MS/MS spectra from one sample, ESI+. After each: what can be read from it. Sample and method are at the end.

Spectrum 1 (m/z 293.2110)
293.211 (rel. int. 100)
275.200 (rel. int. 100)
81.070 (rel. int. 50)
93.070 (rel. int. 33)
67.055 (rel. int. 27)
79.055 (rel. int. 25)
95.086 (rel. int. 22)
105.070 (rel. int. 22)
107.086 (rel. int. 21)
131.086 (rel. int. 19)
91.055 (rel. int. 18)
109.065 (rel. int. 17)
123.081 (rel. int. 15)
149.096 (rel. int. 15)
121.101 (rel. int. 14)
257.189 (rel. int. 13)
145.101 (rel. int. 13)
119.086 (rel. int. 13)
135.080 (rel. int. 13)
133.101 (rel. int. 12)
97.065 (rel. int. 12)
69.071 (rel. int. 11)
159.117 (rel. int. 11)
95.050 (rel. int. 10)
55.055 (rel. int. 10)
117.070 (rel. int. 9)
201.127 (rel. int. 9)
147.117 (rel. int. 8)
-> Ion C18H29O3+, likely [M+H]+ of C18H28O3; structure open. Energy setting: 27.5.
Annotated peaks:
- m/z 55.055 C4H7+
- m/z 67.055 C5H7+
- m/z 69.071 C5H9+
- m/z 79.055 C6H7+
- m/z 81.070 C6H9+
- m/z 91.055 C7H7+
- m/z 93.070 C7H9+
- m/z 95.050 C6H7O+ loss of C12H22O2
- m/z 95.086 C7H11+ loss of C11H18O3
- m/z 97.065 C6H9O+ loss of C12H20O2
- m/z 105.070 C8H9+ loss of C10H20O3
- m/z 107.086 C8H11+ loss of C10H18O3
- m/z 109.065 C7H9O+ loss of C11H20O2
- m/z 117.070 C9H9+ loss of C9H20O3
- m/z 119.086 C9H11+ loss of C9H18O3
- m/z 121.101 C9H13+ loss of C9H16O3
- m/z 123.081 C8H11O+ loss of C10H18O2
- m/z 131.086 C10H11+ loss of C8H18O3
- m/z 133.101 C10H13+ loss of C8H16O3
- m/z 135.080 C9H11O+ loss of C9H18O2
- m/z 145.101 C11H13+ loss of C7H16O3
- m/z 147.117 C11H15+ loss of C7H14O3
- m/z 149.096 C10H13O+ loss of C8H16O2
- m/z 159.117 C12H15+ loss of C6H14O3
- m/z 275.200 C18H27O2+ loss of H2O
- m/z 293.211 precursor

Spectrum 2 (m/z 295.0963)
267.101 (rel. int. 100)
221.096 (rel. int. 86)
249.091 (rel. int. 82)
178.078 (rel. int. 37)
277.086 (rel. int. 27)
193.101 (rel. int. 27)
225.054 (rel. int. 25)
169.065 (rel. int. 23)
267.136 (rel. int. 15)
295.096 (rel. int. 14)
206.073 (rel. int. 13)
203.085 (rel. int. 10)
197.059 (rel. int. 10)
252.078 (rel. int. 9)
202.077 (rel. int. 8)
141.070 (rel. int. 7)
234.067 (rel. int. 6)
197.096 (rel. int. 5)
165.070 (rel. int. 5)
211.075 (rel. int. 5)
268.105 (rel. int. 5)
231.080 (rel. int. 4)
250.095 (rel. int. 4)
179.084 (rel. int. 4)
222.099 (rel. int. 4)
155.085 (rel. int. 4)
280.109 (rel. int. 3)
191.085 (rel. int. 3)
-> Ion C18H15O4+, likely [M+H]+ of C18H14O4; structure open. Energy setting: 27.5.
Annotated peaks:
- m/z 141.070 C11H9+ loss of C7H6O4
- m/z 165.070 C13H9+ loss of C5H6O4
- m/z 169.065 C12H9O+ loss of C6H6O3
- m/z 178.078 C14H10+•
- m/z 193.101 C15H13+ loss of C3H2O4
- m/z 197.059 C13H9O2+ loss of C5H6O2
- m/z 197.096 C14H13O+ loss of C4H2O3
- m/z 203.085 C16H11+ loss of C2H4O4
- m/z 206.073 C15H10O+•
- m/z 211.075 C14H11O2+ loss of C4H4O2
- m/z 221.096 C16H13O+ loss of C2H2O3
- m/z 225.054 C14H9O3+ loss of C4H6O
- m/z 231.080 C17H11O+ loss of CH2O2 + H2O
- m/z 249.091 C17H13O2+ loss of CH2O2
- m/z 267.101 C17H15O3+ loss of CO
- m/z 277.086 C18H13O3+ loss of H2O
- m/z 295.096 precursor

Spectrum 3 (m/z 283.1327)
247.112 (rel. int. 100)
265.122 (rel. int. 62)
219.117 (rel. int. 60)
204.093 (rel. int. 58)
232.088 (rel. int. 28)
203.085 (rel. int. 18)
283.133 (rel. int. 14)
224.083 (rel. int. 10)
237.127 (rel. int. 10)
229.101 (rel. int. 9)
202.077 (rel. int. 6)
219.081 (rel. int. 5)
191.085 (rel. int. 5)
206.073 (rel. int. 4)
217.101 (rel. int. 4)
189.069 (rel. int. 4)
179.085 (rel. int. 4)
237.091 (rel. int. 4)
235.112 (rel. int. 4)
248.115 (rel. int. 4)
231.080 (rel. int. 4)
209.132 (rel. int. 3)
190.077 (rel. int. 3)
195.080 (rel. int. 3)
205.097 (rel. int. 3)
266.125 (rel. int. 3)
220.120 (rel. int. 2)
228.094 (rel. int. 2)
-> Ion formula C18H19O3+; adduct and structure open. Energy setting: 27.5.
Annotated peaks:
- m/z 189.069 C15H9+ loss of C3H10O3
- m/z 191.085 C15H11+ loss of C3H8O3
- m/z 203.085 C16H11+ loss of C2H8O3
- m/z 204.093 C16H12+•
- m/z 217.101 C17H13+ loss of CH6O3
- m/z 219.081 C16H11O+ loss of C2H8O2
- m/z 219.117 C17H15+ loss of CH2O2 + H2O
- m/z 229.101 C18H13+ loss of 3 H2O
- m/z 232.088 C17H12O+•
- m/z 237.127 C17H17O+ loss of CH2O2
- m/z 247.112 C18H15O+ loss of 2 H2O
- m/z 265.122 C18H17O2+ loss of H2O
- m/z 283.133 precursor

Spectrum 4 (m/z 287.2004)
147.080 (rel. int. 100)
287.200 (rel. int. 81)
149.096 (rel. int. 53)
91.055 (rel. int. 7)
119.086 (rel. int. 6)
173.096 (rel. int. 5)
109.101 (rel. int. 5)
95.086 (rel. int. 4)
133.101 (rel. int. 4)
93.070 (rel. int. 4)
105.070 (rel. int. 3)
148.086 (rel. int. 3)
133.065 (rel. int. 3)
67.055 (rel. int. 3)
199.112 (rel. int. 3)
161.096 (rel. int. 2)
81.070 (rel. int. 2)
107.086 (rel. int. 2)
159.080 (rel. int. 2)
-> Ion formula C19H27O2+; adduct and structure open. Energy setting: 27.5.
Annotated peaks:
- m/z 91.055 C7H7+ loss of C12H20O2
- m/z 95.086 C7H11+ loss of C12H16O2
- m/z 109.101 C8H13+ loss of C11H14O2
- m/z 119.086 C9H11+ loss of C10H16O2
- m/z 133.101 C10H13+ loss of C9H14O2
- m/z 147.080 C10H11O+ loss of C9H16O
- m/z 149.096 C10H13O+ loss of C9H14O
- m/z 173.096 C12H13O+ loss of C7H14O
- m/z 287.200 precursor

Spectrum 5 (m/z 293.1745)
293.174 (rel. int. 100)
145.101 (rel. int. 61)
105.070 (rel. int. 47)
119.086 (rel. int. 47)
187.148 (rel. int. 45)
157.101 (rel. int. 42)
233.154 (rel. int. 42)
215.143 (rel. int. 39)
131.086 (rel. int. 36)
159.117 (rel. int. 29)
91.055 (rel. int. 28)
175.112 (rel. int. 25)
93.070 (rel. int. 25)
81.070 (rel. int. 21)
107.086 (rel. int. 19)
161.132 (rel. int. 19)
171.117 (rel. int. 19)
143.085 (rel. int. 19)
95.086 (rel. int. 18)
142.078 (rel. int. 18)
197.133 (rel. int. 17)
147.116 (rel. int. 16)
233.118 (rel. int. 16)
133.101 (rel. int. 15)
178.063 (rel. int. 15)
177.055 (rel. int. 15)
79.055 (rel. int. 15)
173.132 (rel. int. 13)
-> Ion formula C17H25O4+; adduct and structure open. Energy setting: 27.5.
Annotated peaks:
- m/z 79.055 C6H7+
- m/z 81.070 C6H9+
- m/z 91.055 C7H7+
- m/z 93.070 C7H9+
- m/z 95.086 C7H11+ loss of C10H14O4
- m/z 105.070 C8H9+ loss of C9H16O4
- m/z 107.086 C8H11+ loss of C9H14O4
- m/z 119.086 C9H11+ loss of C8H14O4
- m/z 131.086 C10H11+ loss of C7H14O4
- m/z 133.101 C10H13+ loss of C7H12O4
- m/z 142.078 C11H10+•
- m/z 143.085 C11H11+ loss of C6H14O4
- m/z 145.101 C11H13+ loss of C6H12O4
- m/z 147.116 C11H15+ loss of C6H10O4
- m/z 157.101 C12H13+ loss of C5H12O4
- m/z 159.117 C12H15+ loss of C5H10O4
- m/z 161.132 C12H17+ loss of C5H8O4
- m/z 171.117 C13H15+ loss of C4H10O4
- m/z 173.132 C13H17+ loss of C4H8O4
- m/z 175.112 C12H15O+ loss of C5H10O3
- m/z 177.055 C10H9O3+ loss of C7H16O
- m/z 178.063 C10H10O3+•
- m/z 187.148 C14H19+ loss of C3H6O4
- m/z 197.133 C15H17+ loss of C2H8O4
- m/z 215.143 C15H19O+ loss of C2H6O3
- m/z 233.118 C14H17O3+ loss of C3H8O
- m/z 233.154 C15H21O2+ loss of C2H4O2
- m/z 293.174 precursor

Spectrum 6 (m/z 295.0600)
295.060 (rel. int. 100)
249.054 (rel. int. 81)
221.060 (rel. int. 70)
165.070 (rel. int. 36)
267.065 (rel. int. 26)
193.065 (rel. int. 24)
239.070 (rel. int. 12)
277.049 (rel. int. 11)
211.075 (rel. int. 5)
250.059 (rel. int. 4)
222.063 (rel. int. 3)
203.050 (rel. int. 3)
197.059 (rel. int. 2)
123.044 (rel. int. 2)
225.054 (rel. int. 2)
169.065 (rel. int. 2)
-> Ion formula C17H11O5+; adduct and structure open. Energy setting: 27.5.
Annotated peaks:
- m/z 165.070 C13H9+ loss of C4H2O5
- m/z 193.065 C14H9O+ loss of C3H2O4
- m/z 211.075 C14H11O2+ loss of C3O3
- m/z 221.060 C15H9O2+ loss of C2H2O3
- m/z 239.070 C15H11O3+ loss of C2O2
- m/z 249.054 C16H9O3+ loss of CH2O2
- m/z 267.065 C16H11O4+ loss of CO
- m/z 277.049 C17H9O4+ loss of H2O
- m/z 295.060 precursor

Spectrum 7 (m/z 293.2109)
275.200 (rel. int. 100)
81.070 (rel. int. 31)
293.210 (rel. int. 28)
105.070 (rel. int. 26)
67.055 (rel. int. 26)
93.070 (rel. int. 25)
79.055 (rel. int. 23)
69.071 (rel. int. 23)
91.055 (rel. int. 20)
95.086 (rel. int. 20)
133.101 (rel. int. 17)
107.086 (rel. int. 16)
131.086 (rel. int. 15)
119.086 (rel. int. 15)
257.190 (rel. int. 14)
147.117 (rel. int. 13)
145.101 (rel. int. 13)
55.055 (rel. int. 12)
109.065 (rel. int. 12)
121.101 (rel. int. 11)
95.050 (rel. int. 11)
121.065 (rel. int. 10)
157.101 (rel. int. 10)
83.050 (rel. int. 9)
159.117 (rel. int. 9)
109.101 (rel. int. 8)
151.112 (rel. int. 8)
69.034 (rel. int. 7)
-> Ion C18H29O3+, likely [M+H]+ of C18H28O3; structure open. Likely class: Fatty Acyls. Energy setting: 27.5.
Annotated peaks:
- m/z 55.055 C4H7+
- m/z 67.055 C5H7+
- m/z 69.034 C4H5O+
- m/z 69.071 C5H9+
- m/z 79.055 C6H7+
- m/z 81.070 C6H9+
- m/z 83.050 C5H7O+
- m/z 91.055 C7H7+
- m/z 93.070 C7H9+
- m/z 95.050 C6H7O+ loss of C12H22O2
- m/z 95.086 C7H11+ loss of C11H18O3
- m/z 105.070 C8H9+ loss of C10H20O3
- m/z 107.086 C8H11+ loss of C10H18O3
- m/z 109.065 C7H9O+ loss of C11H20O2
- m/z 109.101 C8H13+ loss of C10H16O3
- m/z 119.086 C9H11+ loss of C9H18O3
- m/z 121.065 C8H9O+ loss of C10H20O2
- m/z 121.101 C9H13+ loss of C9H16O3
- m/z 131.086 C10H11+ loss of C8H18O3
- m/z 133.101 C10H13+ loss of C8H16O3
- m/z 145.101 C11H13+ loss of C7H16O3
- m/z 147.117 C11H15+ loss of C7H14O3
- m/z 151.112 C10H15O+ loss of C8H14O2
- m/z 157.101 C12H13+ loss of C6H16O3
- m/z 159.117 C12H15+ loss of C6H14O3
- m/z 257.190 C18H25O+ loss of 2 H2O
- m/z 275.200 C18H27O2+ loss of H2O
- m/z 293.210 precursor

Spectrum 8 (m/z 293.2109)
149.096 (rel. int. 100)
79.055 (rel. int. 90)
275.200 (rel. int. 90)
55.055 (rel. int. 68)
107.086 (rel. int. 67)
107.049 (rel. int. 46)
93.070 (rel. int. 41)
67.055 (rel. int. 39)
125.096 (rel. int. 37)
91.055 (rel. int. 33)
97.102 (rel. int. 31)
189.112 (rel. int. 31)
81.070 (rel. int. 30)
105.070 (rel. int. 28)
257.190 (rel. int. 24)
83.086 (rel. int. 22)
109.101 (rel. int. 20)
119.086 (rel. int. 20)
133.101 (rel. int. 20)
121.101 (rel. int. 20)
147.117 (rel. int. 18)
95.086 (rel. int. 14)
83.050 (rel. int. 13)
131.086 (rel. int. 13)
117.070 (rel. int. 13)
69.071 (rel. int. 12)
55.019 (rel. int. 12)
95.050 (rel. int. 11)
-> Ion C18H29O3+, likely [M+H]+ of C18H28O3; structure open. Energy setting: 27.5.
Annotated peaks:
- m/z 55.019 C3H3O+
- m/z 55.055 C4H7+
- m/z 67.055 C5H7+
- m/z 69.071 C5H9+
- m/z 79.055 C6H7+
- m/z 81.070 C6H9+
- m/z 83.050 C5H7O+
- m/z 83.086 C6H11+
- m/z 91.055 C7H7+
- m/z 93.070 C7H9+
- m/z 95.050 C6H7O+ loss of C12H22O2
- m/z 95.086 C7H11+ loss of C11H18O3
- m/z 97.102 C7H13+ loss of C11H16O3
- m/z 105.070 C8H9+ loss of C10H20O3
- m/z 107.049 C7H7O+ loss of C11H22O2
- m/z 107.086 C8H11+ loss of C10H18O3
- m/z 109.101 C8H13+ loss of C10H16O3
- m/z 117.070 C9H9+ loss of C9H20O3
- m/z 119.086 C9H11+ loss of C9H18O3
- m/z 121.101 C9H13+ loss of C9H16O3
- m/z 125.096 C8H13O+ loss of C10H16O2
- m/z 131.086 C10H11+ loss of C8H18O3
- m/z 133.101 C10H13+ loss of C8H16O3
- m/z 147.117 C11H15+ loss of C7H14O3
- m/z 149.096 C10H13O+ loss of C8H16O2
- m/z 257.190 C18H25O+ loss of 2 H2O
- m/z 275.200 C18H27O2+ loss of H2O

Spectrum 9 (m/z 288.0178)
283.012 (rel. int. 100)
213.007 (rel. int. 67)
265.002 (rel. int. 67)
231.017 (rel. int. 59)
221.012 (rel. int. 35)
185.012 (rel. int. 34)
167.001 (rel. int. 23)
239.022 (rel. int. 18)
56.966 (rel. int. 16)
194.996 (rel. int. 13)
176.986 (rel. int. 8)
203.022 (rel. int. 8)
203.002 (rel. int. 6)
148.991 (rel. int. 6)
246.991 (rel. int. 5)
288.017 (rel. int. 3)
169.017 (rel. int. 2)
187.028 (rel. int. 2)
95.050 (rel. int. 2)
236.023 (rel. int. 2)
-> Unknown. Energy setting: 27.5.

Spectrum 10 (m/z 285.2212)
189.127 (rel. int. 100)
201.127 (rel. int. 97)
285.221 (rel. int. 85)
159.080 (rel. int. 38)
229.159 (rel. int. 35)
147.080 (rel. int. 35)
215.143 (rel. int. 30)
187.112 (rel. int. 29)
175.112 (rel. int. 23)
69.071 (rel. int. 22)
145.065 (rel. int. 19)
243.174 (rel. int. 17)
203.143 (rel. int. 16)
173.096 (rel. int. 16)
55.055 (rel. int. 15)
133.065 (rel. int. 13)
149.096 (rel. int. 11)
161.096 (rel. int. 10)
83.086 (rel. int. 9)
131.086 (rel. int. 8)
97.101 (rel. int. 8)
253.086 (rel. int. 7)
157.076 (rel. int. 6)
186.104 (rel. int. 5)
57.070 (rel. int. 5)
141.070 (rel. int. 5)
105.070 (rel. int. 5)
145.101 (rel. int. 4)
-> Ion formula C20H29O+; adduct and structure open. Energy setting: 27.5.
Annotated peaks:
- m/z 55.055 C4H7+
- m/z 57.070 C4H9+
- m/z 69.071 C5H9+
- m/z 83.086 C6H11+
- m/z 97.101 C7H13+ loss of C13H16O
- m/z 105.070 C8H9+ loss of C12H20O
- m/z 131.086 C10H11+ loss of C10H18O
- m/z 133.065 C9H9O+ loss of C11H20
- m/z 141.070 C11H9+ loss of C9H20O
- m/z 145.065 C10H9O+ loss of C10H20
- m/z 145.101 C11H13+ loss of C9H16O
- m/z 147.080 C10H11O+ loss of C10H18
- m/z 149.096 C10H13O+ loss of C10H16
- m/z 159.080 C11H11O+ loss of C9H18
- m/z 161.096 C11H13O+ loss of C9H16
- m/z 173.096 C12H13O+ loss of C8H16
- m/z 175.112 C12H15O+ loss of C8H14
- m/z 187.112 C13H15O+ loss of C7H14
- m/z 189.127 C13H17O+ loss of C7H12
- m/z 201.127 C14H17O+ loss of C6H12
- m/z 203.143 C14H19O+ loss of C6H10
- m/z 215.143 C15H19O+ loss of C5H10
- m/z 229.159 C16H21O+ loss of C4H8
- m/z 243.174 C17H23O+ loss of C3H6
- m/z 285.221 precursor

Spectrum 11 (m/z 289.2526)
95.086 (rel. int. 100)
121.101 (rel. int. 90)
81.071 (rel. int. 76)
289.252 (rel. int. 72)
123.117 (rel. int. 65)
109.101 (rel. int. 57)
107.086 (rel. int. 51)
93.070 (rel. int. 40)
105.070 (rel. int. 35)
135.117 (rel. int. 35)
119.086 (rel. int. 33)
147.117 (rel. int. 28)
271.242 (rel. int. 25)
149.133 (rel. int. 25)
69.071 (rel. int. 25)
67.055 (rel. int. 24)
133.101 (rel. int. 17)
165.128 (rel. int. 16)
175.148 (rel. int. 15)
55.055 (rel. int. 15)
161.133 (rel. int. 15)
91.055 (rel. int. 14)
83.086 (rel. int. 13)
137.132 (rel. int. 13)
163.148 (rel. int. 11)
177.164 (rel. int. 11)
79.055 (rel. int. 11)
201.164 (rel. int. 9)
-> Ion formula C20H33O+; adduct and structure open. Energy setting: 27.5.
Annotated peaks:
- m/z 55.055 C4H7+
- m/z 67.055 C5H7+
- m/z 69.071 C5H9+
- m/z 79.055 C6H7+
- m/z 81.071 C6H9+
- m/z 83.086 C6H11+
- m/z 91.055 C7H7+ loss of C13H26O
- m/z 93.070 C7H9+ loss of C13H24O
- m/z 95.086 C7H11+ loss of C13H22O
- m/z 105.070 C8H9+ loss of C12H24O
- m/z 107.086 C8H11+ loss of C12H22O
- m/z 109.101 C8H13+ loss of C12H20O
- m/z 119.086 C9H11+ loss of C11H22O
- m/z 121.101 C9H13+ loss of C11H20O
- m/z 123.117 C9H15+ loss of C11H18O
- m/z 133.101 C10H13+ loss of C10H20O
- m/z 135.117 C10H15+ loss of C10H18O
- m/z 137.132 C10H17+ loss of C10H16O
- m/z 147.117 C11H15+ loss of C9H18O
- m/z 149.133 C11H17+ loss of C9H16O
- m/z 161.133 C12H17+ loss of C8H16O
- m/z 163.148 C12H19+ loss of C8H14O
- m/z 165.128 C11H17O+ loss of C9H16
- m/z 175.148 C13H19+ loss of C7H14O
- m/z 177.164 C13H21+ loss of C7H12O
- m/z 201.164 C15H21+ loss of C5H12O
- m/z 271.242 C20H31+ loss of H2O
- m/z 289.252 precursor

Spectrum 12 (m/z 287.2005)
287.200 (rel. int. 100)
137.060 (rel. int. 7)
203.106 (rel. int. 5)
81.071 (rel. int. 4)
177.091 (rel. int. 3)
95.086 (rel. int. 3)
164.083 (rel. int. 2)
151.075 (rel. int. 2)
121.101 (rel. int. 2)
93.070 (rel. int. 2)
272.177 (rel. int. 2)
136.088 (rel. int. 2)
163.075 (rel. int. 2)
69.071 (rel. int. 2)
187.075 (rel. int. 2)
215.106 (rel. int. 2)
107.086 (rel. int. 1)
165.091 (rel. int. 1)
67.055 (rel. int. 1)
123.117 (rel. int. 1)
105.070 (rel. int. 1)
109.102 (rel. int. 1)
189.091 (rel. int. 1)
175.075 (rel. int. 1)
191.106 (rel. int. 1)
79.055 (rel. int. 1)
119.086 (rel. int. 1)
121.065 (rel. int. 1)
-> Ion formula C19H27O2+; adduct and structure open. Energy setting: 27.5.
Annotated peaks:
- m/z 67.055 C5H7+
- m/z 69.071 C5H9+
- m/z 79.055 C6H7+
- m/z 81.071 C6H9+
- m/z 93.070 C7H9+ loss of C12H18O2
- m/z 95.086 C7H11+ loss of C12H16O2
- m/z 105.070 C8H9+ loss of C11H18O2
- m/z 107.086 C8H11+ loss of C11H16O2
- m/z 109.102 C8H13+ loss of C11H14O2
- m/z 119.086 C9H11+ loss of C10H16O2
- m/z 121.065 C8H9O+ loss of C11H18O
- m/z 121.101 C9H13+ loss of C10H14O2
- m/z 123.117 C9H15+ loss of C10H12O2
- m/z 136.088 C9H12O+•
- m/z 137.060 C8H9O2+ loss of C11H18
- m/z 151.075 C9H11O2+ loss of C10H16
- m/z 163.075 C10H11O2+ loss of C9H16
- m/z 164.083 C10H12O2+•
- m/z 165.091 C10H13O2+ loss of C9H14
- m/z 175.075 C11H11O2+ loss of C8H16
- m/z 177.091 C11H13O2+ loss of C8H14
- m/z 187.075 C12H11O2+ loss of C7H16
- m/z 189.091 C12H13O2+ loss of C7H14
- m/z 191.106 C12H15O2+ loss of C7H12
- m/z 203.106 C13H15O2+ loss of C6H12
- m/z 215.106 C14H15O2+ loss of C5H12
- m/z 272.177 C18H24O2+•
- m/z 287.200 precursor

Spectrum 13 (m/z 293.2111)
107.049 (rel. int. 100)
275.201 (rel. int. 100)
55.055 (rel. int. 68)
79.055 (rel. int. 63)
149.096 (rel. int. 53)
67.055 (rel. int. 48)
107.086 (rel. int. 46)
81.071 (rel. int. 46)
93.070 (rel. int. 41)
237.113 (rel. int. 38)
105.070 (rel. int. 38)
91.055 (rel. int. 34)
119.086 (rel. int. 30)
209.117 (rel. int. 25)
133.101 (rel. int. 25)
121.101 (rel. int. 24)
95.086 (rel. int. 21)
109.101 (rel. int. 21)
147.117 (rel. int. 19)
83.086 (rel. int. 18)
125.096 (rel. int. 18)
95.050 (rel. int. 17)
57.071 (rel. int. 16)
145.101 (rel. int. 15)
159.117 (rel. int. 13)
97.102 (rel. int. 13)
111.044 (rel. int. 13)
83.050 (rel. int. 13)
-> Ion C18H29O3+, likely [M+H]+ of C18H28O3; structure open. Energy setting: 27.5.
Annotated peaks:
- m/z 55.055 C4H7+
- m/z 57.071 C4H9+
- m/z 67.055 C5H7+
- m/z 79.055 C6H7+
- m/z 81.071 C6H9+
- m/z 83.050 C5H7O+
- m/z 83.086 C6H11+
- m/z 91.055 C7H7+
- m/z 93.070 C7H9+
- m/z 95.050 C6H7O+ loss of C12H22O2
- m/z 95.086 C7H11+ loss of C11H18O3
- m/z 97.102 C7H13+ loss of C11H16O3
- m/z 105.070 C8H9+ loss of C10H20O3
- m/z 107.049 C7H7O+ loss of C11H22O2
- m/z 107.086 C8H11+ loss of C10H18O3
- m/z 109.101 C8H13+ loss of C10H16O3
- m/z 111.044 C6H7O2+ loss of C12H22O
- m/z 119.086 C9H11+ loss of C9H18O3
- m/z 121.101 C9H13+ loss of C9H16O3
- m/z 125.096 C8H13O+ loss of C10H16O2
- m/z 133.101 C10H13+ loss of C8H16O3
- m/z 145.101 C11H13+ loss of C7H16O3
- m/z 147.117 C11H15+ loss of C7H14O3
- m/z 149.096 C10H13O+ loss of C8H16O2
- m/z 159.117 C12H15+ loss of C6H14O3
- m/z 209.117 C12H17O3+ loss of C6H12
- m/z 275.201 C18H27O2+ loss of H2O

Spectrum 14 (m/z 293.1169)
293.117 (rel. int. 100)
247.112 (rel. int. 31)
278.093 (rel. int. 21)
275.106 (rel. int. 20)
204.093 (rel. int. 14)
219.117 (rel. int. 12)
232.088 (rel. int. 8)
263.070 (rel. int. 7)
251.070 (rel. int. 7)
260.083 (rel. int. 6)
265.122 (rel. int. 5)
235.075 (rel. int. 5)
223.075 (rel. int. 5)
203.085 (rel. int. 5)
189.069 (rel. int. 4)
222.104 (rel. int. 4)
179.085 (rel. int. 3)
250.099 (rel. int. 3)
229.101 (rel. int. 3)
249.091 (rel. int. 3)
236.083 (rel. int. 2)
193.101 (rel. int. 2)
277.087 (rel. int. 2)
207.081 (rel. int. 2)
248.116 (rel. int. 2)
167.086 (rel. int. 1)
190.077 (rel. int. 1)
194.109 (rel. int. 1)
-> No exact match. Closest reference: Tanshinone Iia, Cc1coc2c1C(=O)C(=O)c1c-2ccc2c1CCCC2(C)C ([M+H]+ 295.1329), shifted by -2.0157 (-H2). (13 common, 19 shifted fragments) That gives C19H16O3 ([M+H]+). The scaffold is a hypothesis. Energy setting: 27.5.
Annotated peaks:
- m/z 179.085 C14H11+ loss of C5H6O3
- m/z 189.069 C15H9+ loss of C4H8O3
- m/z 193.101 C15H13+ loss of C4H4O3
- m/z 203.085 C16H11+ loss of C3H6O3
- m/z 204.093 C16H12+•
- m/z 207.081 C15H11O+ loss of C4H6O2
- m/z 219.117 C17H15+ loss of C2H2O3
- m/z 223.075 C15H11O2+ loss of C4H6O
- m/z 229.101 C18H13+ loss of CH2O2 + H2O
- m/z 232.088 C17H12O+•
- m/z 235.075 C16H11O2+ loss of C3H6O
- m/z 247.112 C18H15O+ loss of CH2O2
- m/z 249.091 C17H13O2+ loss of C2H4O
- m/z 251.070 C16H11O3+ loss of C3H6
- m/z 260.083 C18H12O2+•
- m/z 263.070 C17H11O3+ loss of C2H6
- m/z 275.106 C19H15O2+ loss of H2O
- m/z 278.093 C18H14O3+•
- m/z 293.117 precursor

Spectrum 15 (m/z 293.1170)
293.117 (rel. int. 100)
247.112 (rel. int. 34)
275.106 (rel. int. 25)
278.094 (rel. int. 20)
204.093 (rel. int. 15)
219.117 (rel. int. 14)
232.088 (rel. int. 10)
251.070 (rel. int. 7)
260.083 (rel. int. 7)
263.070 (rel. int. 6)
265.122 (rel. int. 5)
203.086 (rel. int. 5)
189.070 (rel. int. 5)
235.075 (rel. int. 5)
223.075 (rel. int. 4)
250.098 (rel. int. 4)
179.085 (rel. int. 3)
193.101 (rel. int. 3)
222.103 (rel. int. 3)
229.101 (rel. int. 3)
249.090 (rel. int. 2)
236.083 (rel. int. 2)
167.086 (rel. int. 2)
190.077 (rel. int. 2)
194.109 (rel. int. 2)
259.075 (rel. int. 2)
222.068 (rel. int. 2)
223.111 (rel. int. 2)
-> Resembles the [M+H]+ spectrum of Tanshinone Iia (Cc1coc2c1C(=O)C(=O)c1c-2ccc2c1CCCC2(C)C, m/z 295.1329); the precursor differs by -H2. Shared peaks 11, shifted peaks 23. So [M+H]+ of C19H16O3. Probably two fewer hydrogens (one more ring or double bond); the site is not known. The link is tentative. Energy setting: 27.5.
Annotated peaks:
- m/z 179.085 C14H11+ loss of C5H6O3
- m/z 189.070 C15H9+ loss of C4H8O3
- m/z 193.101 C15H13+ loss of C4H4O3
- m/z 203.086 C16H11+ loss of C3H6O3
- m/z 204.093 C16H12+•
- m/z 219.117 C17H15+ loss of C2H2O3
- m/z 223.075 C15H11O2+ loss of C4H6O
- m/z 229.101 C18H13+ loss of CH2O2 + H2O
- m/z 232.088 C17H12O+•
- m/z 235.075 C16H11O2+ loss of C3H6O
- m/z 247.112 C18H15O+ loss of CH2O2
- m/z 249.090 C17H13O2+ loss of C2H4O
- m/z 251.070 C16H11O3+ loss of C3H6
- m/z 259.075 C18H11O2+ loss of CH6O
- m/z 260.083 C18H12O2+•
- m/z 263.070 C17H11O3+ loss of C2H6
- m/z 275.106 C19H15O2+ loss of H2O
- m/z 278.094 C18H14O3+•
- m/z 293.117 precursor

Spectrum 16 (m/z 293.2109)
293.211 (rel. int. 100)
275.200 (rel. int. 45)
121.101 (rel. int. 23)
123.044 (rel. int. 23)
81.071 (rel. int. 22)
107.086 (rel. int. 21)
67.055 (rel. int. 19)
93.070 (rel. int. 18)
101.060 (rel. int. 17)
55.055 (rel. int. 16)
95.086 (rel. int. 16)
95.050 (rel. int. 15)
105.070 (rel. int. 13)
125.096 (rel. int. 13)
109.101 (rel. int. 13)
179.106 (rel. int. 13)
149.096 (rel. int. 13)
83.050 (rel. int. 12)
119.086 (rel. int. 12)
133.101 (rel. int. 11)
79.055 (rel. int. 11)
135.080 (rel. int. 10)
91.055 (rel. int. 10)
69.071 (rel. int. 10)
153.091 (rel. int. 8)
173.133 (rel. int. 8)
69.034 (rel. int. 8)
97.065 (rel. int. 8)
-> Ion formula C18H29O3+; adduct and structure open. Energy setting: 27.5.
Annotated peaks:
- m/z 55.055 C4H7+
- m/z 67.055 C5H7+
- m/z 69.034 C4H5O+
- m/z 69.071 C5H9+
- m/z 79.055 C6H7+
- m/z 81.071 C6H9+
- m/z 83.050 C5H7O+
- m/z 91.055 C7H7+
- m/z 93.070 C7H9+
- m/z 95.050 C6H7O+ loss of C12H22O2
- m/z 95.086 C7H11+ loss of C11H18O3
- m/z 97.065 C6H9O+ loss of C12H20O2
- m/z 101.060 C5H9O2+ loss of C13H20O
- m/z 105.070 C8H9+ loss of C10H20O3
- m/z 107.086 C8H11+ loss of C10H18O3
- m/z 109.101 C8H13+ loss of C10H16O3
- m/z 119.086 C9H11+ loss of C9H18O3
- m/z 121.101 C9H13+ loss of C9H16O3
- m/z 123.044 C7H7O2+ loss of C11H22O
- m/z 125.096 C8H13O+ loss of C10H16O2
- m/z 133.101 C10H13+ loss of C8H16O3
- m/z 135.080 C9H11O+ loss of C9H18O2
- m/z 149.096 C10H13O+ loss of C8H16O2
- m/z 153.091 C9H13O2+ loss of C9H16O
- m/z 173.133 C13H17+ loss of C5H12O3
- m/z 179.106 C11H15O2+ loss of C7H14O
- m/z 275.200 C18H27O2+ loss of H2O
- m/z 293.211 precursor

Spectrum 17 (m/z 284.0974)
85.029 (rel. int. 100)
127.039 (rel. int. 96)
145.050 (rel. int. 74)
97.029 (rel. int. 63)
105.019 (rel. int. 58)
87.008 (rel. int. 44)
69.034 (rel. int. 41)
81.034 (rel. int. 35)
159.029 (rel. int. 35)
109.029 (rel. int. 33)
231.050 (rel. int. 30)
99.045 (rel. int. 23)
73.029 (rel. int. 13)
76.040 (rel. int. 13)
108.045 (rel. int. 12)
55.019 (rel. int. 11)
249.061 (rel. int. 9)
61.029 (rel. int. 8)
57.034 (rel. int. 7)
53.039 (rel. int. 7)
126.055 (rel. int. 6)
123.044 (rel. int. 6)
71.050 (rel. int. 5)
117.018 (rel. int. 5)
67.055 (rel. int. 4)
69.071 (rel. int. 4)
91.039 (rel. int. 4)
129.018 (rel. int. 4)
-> Ion C9H18NO9+, likely [M+NH4]+ of C9H14O9; structure open. Energy setting: 27.5.
Annotated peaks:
- m/z 53.039 C4H5+
- m/z 55.019 C3H3O+
- m/z 57.034 C3H5O+
- m/z 61.029 C2H5O2+
- m/z 67.055 C5H7+
- m/z 69.034 C4H5O+
- m/z 69.071 C5H9+
- m/z 71.050 C4H7O+
- m/z 73.029 C3H5O2+
- m/z 81.034 C5H5O+
- m/z 85.029 C4H5O2+ loss of C5H13NO7
- m/z 87.008 C3H3O3+ loss of C6H15NO6
- m/z 91.039 C3H7O3+ loss of C6H11NO6
- m/z 97.029 C5H5O2+ loss of C4H13NO7
- m/z 99.045 C5H7O2+ loss of C4H11NO7
- m/z 105.019 C3H5O4+ loss of C6H13NO5
- m/z 109.029 C6H5O2+ loss of C3H13NO7
- m/z 117.018 C4H5O4+ loss of C5H13NO5
- m/z 123.044 C7H7O2+ loss of C2H11NO7
- m/z 127.039 C6H7O3+ loss of C3H11NO6
- m/z 145.050 C6H9O4+ loss of C3H9NO5
- m/z 159.029 C6H7O5+ loss of C3H11NO4
- m/z 231.050 C9H11O7+ loss of 2 H2O + NH3
- m/z 249.061 C9H13O8+ loss of H2O + NH3
Candidates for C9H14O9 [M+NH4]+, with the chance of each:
- O=C(O)CC(=O)OCC1OC(O)C(O)C(O)C1O (38%)
- not listed (62%)

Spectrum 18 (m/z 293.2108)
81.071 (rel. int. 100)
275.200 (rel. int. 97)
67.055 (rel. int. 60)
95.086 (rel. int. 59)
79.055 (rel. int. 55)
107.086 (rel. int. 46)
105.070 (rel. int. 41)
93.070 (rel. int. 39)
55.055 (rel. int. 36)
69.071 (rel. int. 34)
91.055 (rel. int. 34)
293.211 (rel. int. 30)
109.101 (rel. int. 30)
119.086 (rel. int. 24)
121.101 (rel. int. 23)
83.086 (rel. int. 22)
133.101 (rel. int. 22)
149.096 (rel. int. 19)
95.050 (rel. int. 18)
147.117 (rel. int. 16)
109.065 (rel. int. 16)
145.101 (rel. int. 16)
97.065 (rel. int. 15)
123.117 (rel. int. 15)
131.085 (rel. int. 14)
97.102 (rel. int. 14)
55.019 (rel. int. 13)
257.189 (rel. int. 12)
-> Ion formula C18H29O3+; adduct and structure open. Likely class: Fatty Acyls. Energy setting: 27.5.
Annotated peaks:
- m/z 55.019 C3H3O+
- m/z 55.055 C4H7+
- m/z 67.055 C5H7+
- m/z 69.071 C5H9+
- m/z 79.055 C6H7+
- m/z 81.071 C6H9+
- m/z 83.086 C6H11+
- m/z 91.055 C7H7+
- m/z 93.070 C7H9+
- m/z 95.050 C6H7O+ loss of C12H22O2
- m/z 95.086 C7H11+ loss of C11H18O3
- m/z 97.065 C6H9O+ loss of C12H20O2
- m/z 97.102 C7H13+ loss of C11H16O3
- m/z 105.070 C8H9+ loss of C10H20O3
- m/z 107.086 C8H11+ loss of C10H18O3
- m/z 109.065 C7H9O+ loss of C11H20O2
- m/z 109.101 C8H13+ loss of C10H16O3
- m/z 119.086 C9H11+ loss of C9H18O3
- m/z 121.101 C9H13+ loss of C9H16O3
- m/z 123.117 C9H15+ loss of C9H14O3
- m/z 131.085 C10H11+ loss of C8H18O3
- m/z 133.101 C10H13+ loss of C8H16O3
- m/z 145.101 C11H13+ loss of C7H16O3
- m/z 147.117 C11H15+ loss of C7H14O3
- m/z 149.096 C10H13O+ loss of C8H16O2
- m/z 257.189 C18H25O+ loss of 2 H2O
- m/z 275.200 C18H27O2+ loss of H2O
- m/z 293.211 precursor

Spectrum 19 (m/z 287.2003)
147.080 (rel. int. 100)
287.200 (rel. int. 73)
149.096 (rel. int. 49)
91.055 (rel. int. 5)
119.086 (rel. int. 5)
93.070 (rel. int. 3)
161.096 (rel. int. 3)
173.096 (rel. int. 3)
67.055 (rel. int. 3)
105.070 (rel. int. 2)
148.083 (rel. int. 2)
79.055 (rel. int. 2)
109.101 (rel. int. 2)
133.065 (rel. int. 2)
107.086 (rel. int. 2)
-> Ion formula C19H27O2+; adduct and structure open. Energy setting: 27.5.
Annotated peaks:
- m/z 91.055 C7H7+ loss of C12H20O2
- m/z 119.086 C9H11+ loss of C10H16O2
- m/z 147.080 C10H11O+ loss of C9H16O
- m/z 149.096 C10H13O+ loss of C9H14O
- m/z 287.200 precursor

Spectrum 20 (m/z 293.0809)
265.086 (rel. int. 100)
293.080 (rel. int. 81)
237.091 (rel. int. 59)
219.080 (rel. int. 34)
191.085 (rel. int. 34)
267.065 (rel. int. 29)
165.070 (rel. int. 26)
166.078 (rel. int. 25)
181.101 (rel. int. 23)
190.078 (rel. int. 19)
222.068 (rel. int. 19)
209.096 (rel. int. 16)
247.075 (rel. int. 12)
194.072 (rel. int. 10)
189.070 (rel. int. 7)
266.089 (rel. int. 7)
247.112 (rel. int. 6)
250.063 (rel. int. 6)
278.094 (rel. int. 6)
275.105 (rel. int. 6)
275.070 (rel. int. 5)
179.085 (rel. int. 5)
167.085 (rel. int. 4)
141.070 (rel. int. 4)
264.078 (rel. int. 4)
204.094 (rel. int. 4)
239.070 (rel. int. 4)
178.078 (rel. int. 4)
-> Ion formula C18H13O4+; adduct and structure open. Energy setting: 27.5.
Annotated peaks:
- m/z 141.070 C11H9+ loss of C7H4O4
- m/z 165.070 C13H9+ loss of C5H4O4
- m/z 166.078 C13H10+•
- m/z 179.085 C14H11+ loss of C4H2O4
- m/z 189.070 C15H9+ loss of C3H4O4
- m/z 190.078 C15H10+•
- m/z 191.085 C15H11+ loss of C3H2O4
- m/z 194.072 C14H10O+•
- m/z 209.096 C15H13O+ loss of C3O3
- m/z 219.080 C16H11O+ loss of C2H2O3
- m/z 222.068 C15H10O2+•
- m/z 237.091 C16H13O2+ loss of C2O2
- m/z 239.070 C15H11O3+ loss of C3H2O
- m/z 247.075 C17H11O2+ loss of CH2O2
- m/z 265.086 C17H13O3+ loss of CO
- m/z 267.065 C16H11O4+ loss of C2H2
- m/z 275.070 C18H11O3+ loss of H2O
- m/z 293.080 precursor

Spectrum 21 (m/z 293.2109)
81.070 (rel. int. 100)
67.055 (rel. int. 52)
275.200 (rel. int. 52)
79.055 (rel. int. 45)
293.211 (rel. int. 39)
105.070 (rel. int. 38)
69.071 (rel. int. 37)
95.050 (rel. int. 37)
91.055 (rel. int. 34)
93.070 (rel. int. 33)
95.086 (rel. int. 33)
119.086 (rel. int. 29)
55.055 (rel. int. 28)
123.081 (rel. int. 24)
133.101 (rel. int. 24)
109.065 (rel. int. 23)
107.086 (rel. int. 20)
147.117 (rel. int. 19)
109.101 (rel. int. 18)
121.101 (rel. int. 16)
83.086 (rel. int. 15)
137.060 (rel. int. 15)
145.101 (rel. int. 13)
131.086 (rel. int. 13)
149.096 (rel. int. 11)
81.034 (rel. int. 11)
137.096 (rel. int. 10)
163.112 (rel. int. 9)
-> Ion formula C18H29O3+; adduct and structure open. Energy setting: 27.5.
Annotated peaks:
- m/z 55.055 C4H7+
- m/z 67.055 C5H7+
- m/z 69.071 C5H9+
- m/z 79.055 C6H7+
- m/z 81.034 C5H5O+
- m/z 81.070 C6H9+
- m/z 83.086 C6H11+
- m/z 91.055 C7H7+
- m/z 93.070 C7H9+
- m/z 95.050 C6H7O+ loss of C12H22O2
- m/z 95.086 C7H11+ loss of C11H18O3
- m/z 105.070 C8H9+ loss of C10H20O3
- m/z 107.086 C8H11+ loss of C10H18O3
- m/z 109.065 C7H9O+ loss of C11H20O2
- m/z 109.101 C8H13+ loss of C10H16O3
- m/z 119.086 C9H11+ loss of C9H18O3
- m/z 121.101 C9H13+ loss of C9H16O3
- m/z 123.081 C8H11O+ loss of C10H18O2
- m/z 131.086 C10H11+ loss of C8H18O3
- m/z 133.101 C10H13+ loss of C8H16O3
- m/z 137.060 C8H9O2+ loss of C10H20O
- m/z 137.096 C9H13O+ loss of C9H16O2
- m/z 145.101 C11H13+ loss of C7H16O3
- m/z 147.117 C11H15+ loss of C7H14O3
- m/z 149.096 C10H13O+ loss of C8H16O2
- m/z 163.112 C11H15O+ loss of C7H14O2
- m/z 275.200 C18H27O2+ loss of H2O
- m/z 293.211 precursor

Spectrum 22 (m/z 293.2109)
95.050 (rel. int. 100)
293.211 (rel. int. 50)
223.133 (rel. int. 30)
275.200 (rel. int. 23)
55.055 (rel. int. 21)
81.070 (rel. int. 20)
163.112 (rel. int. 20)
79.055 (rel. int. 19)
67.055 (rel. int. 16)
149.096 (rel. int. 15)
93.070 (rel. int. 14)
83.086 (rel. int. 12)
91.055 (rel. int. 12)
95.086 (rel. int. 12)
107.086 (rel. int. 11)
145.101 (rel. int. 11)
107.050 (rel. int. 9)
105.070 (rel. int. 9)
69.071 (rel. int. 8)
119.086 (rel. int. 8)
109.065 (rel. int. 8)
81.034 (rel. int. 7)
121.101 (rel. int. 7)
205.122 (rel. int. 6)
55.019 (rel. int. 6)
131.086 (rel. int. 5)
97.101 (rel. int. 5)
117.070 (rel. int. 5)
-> Ion formula C18H29O3+; adduct and structure open. Energy setting: 27.5.
Annotated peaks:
- m/z 55.019 C3H3O+
- m/z 55.055 C4H7+
- m/z 67.055 C5H7+
- m/z 69.071 C5H9+
- m/z 79.055 C6H7+
- m/z 81.034 C5H5O+
- m/z 81.070 C6H9+
- m/z 83.086 C6H11+
- m/z 91.055 C7H7+
- m/z 93.070 C7H9+
- m/z 95.050 C6H7O+ loss of C12H22O2
- m/z 95.086 C7H11+ loss of C11H18O3
- m/z 97.101 C7H13+ loss of C11H16O3
- m/z 105.070 C8H9+ loss of C10H20O3
- m/z 107.050 C7H7O+ loss of C11H22O2
- m/z 107.086 C8H11+ loss of C10H18O3
- m/z 109.065 C7H9O+ loss of C11H20O2
- m/z 117.070 C9H9+ loss of C9H20O3
- m/z 119.086 C9H11+ loss of C9H18O3
- m/z 121.101 C9H13+ loss of C9H16O3
- m/z 131.086 C10H11+ loss of C8H18O3
- m/z 145.101 C11H13+ loss of C7H16O3
- m/z 149.096 C10H13O+ loss of C8H16O2
- m/z 163.112 C11H15O+ loss of C7H14O2
- m/z 205.122 C13H17O2+ loss of C5H12O
- m/z 223.133 C13H19O3+ loss of C5H10
- m/z 275.200 C18H27O2+ loss of H2O
- m/z 293.211 precursor
